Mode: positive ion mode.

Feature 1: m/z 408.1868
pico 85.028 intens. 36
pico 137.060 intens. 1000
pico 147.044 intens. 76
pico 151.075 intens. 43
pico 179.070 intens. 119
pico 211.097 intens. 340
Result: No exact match. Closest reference: Dihydroconiferin, COc1cc(CCCO)ccc1OC1OC(CO)C(O)C(O)C1O ([M+NH4]+ 362.1809), shifted by +46.0055 (+CH2O2). 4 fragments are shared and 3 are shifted. Ion C17H30NO10+, neutral C17H26O10. The scaffold is a hypothesis. Retention time: 120 s.
Peak assignments: 211.097 = C11H15O4+; 179.070 = C10H11O3+; 151.075 = C9H11O2+; 137.060 = C8H9O2+; 85.028 = C4H5O2+

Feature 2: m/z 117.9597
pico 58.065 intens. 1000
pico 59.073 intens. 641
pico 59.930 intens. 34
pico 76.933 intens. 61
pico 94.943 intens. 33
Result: Unassigned. Retention time: 118 s.

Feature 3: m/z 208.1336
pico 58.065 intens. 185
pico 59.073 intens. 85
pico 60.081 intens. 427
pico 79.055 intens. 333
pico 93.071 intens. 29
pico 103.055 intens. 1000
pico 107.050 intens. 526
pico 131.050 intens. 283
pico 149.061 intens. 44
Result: The ion is C12H18NO2+. Retention time: 146 s.
Peak assignments: 107.050 = C7H7O+; 103.055 = C8H7+; 79.055 = C6H7+; 60.081 = C3H10N+; 58.065 = C3H8N+

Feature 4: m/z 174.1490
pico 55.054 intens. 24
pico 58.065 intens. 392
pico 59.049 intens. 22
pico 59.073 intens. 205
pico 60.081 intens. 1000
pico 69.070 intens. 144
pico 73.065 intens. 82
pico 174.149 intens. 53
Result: The ion is C9H20NO2+. Class: Carboxylic acids and derivatives. Retention time: 86 s.
Peak assignments: 174.149 = C9H20NO2+ (precursor); 73.065 = C4H9O+; 69.070 = C5H9+; 60.081 = C3H10N+; 58.065 = C3H8N+

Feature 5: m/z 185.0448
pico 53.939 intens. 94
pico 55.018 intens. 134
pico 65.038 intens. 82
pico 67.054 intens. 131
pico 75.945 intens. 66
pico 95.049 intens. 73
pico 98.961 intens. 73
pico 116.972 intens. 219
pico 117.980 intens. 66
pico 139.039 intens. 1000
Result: Ion C8H9O5+, likely [M+H]+ of C8H8O5; structure open. Retention time: 82 s.
Peak assignments: 139.039 = C7H7O3+; 95.049 = C6H7O+; 67.054 = C5H7+; 65.038 = C5H5+; 55.018 = C3H3O+

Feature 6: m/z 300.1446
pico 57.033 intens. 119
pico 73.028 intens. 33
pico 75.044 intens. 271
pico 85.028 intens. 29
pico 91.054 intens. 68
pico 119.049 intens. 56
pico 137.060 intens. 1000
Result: The ion is C14H22NO6+. Retention time: 96 s.
Peak assignments: 137.060 = C8H9O2+; 119.049 = C8H7O+; 91.054 = C7H7+; 75.044 = C3H7O2+; 57.033 = C3H5O+

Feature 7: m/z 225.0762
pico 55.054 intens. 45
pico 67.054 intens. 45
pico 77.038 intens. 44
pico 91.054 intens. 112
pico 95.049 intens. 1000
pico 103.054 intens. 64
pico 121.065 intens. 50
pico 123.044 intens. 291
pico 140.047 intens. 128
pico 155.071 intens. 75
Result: Ion C11H13O5+, likely [M+H]+ of C11H12O5; structure open. Retention time: 144 s.
Peak assignments: 155.071 = C8H11O3+; 140.047 = C7H8O3+•; 123.044 = C7H7O2+; 121.065 = C8H9O+; 103.054 = C8H7+; 95.049 = C6H7O+; 91.054 = C7H7+; 77.038 = C6H5+; 67.054 = C5H7+; 55.054 = C4H7+
Candidates for C11H12O5 [M+H]+, with the chance of each: 0.30 COc1cc(C=O)cc(OC)c1OC(C)=O; 0.70 none of these

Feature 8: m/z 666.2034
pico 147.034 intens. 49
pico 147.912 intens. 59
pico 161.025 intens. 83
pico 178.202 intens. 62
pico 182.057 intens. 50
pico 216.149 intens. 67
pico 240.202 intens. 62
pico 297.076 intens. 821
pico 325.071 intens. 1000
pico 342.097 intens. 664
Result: The ion is C30H36NO16+. Retention time: 141 s.
Peak assignments: 342.097 = C18H16NO6+; 325.071 = C18H13O6+; 297.076 = C17H13O5+

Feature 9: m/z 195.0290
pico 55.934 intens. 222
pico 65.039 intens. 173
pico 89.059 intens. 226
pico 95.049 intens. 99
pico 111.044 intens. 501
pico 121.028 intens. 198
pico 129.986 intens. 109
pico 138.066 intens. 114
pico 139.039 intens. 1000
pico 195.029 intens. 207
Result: The ion is C9H7O5+. Retention time: 134 s.
Peak assignments: 195.029 = C9H7O5+ (precursor); 139.039 = C7H7O3+; 121.028 = C7H5O2+; 111.044 = C6H7O2+; 95.049 = C6H7O+; 65.039 = C5H5+
Candidates for C9H6O5 [M+H]+, with the chance of each: 0.13 6,7-dihydroxy-4H-chromene-2,3-dione, O=C1Cc2cc(O)c(O)cc2OC1=O; 0.11 2,3-dihydroxy-1,4-benzodioxine-5-carbaldehyde, O=Cc1cccc2c1OC(O)=C(O)O2; 0.06 5,7,8-trihydroxychromen-2-one, O=c1ccc2c(O)cc(O)c(O)c2o1; 0.06 2-(5-oxo-2H-furan-2-carbonyl)-2H-furan-5-one, O=C1C=CC(C(=O)C2C=CC(=O)O2)O1; 0.64 none of these

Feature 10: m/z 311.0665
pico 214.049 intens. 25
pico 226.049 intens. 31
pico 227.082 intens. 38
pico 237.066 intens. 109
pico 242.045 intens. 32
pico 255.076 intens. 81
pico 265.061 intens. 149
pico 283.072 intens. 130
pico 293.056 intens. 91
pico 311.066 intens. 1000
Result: The ion is C16H11N2O5+. Retention time: 151 s.
Peak assignments: 311.066 = C16H11N2O5+ (precursor); 293.056 = C16H9N2O4+; 283.072 = C15H11N2O4+; 265.061 = C15H9N2O3+; 255.076 = C14H11N2O3+; 242.045 = C13H8NO4+; 237.066 = C14H9N2O2+; 227.082 = C13H11N2O2+; 226.049 = C13H8NO3+; 214.049 = C12H8NO3+

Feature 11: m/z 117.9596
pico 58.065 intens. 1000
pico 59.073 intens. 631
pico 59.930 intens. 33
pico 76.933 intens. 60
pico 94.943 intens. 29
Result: Not annotated. Retention time: 144 s.

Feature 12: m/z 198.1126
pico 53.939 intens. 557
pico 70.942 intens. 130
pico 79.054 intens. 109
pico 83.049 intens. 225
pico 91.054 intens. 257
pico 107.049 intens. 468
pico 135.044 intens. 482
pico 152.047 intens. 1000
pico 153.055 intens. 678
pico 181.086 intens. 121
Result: The ion is C10H16NO3+. Class: Phenols. Retention time: 150 s.
Peak assignments: 181.086 = C10H13O3+; 153.055 = C8H9O3+; 152.047 = C8H8O3+•; 135.044 = C8H7O2+; 107.049 = C7H7O+; 91.054 = C7H7+; 83.049 = C5H7O+; 79.054 = C6H7+

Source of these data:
Organism: Piper
Instrument: Orbitrap ID-X
Preparation in this study: Leaf tissue extracted with ethanol/water (75:25); LC-HRMS on Orbitrap ID-X, dd-MS2 acquisition, 1 uL injection.
Study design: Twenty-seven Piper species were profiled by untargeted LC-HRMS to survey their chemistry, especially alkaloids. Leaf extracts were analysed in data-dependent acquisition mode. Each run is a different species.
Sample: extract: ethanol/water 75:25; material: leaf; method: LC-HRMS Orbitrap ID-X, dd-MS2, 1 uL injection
Dataset: Piper Plants LC-HRMS Screening
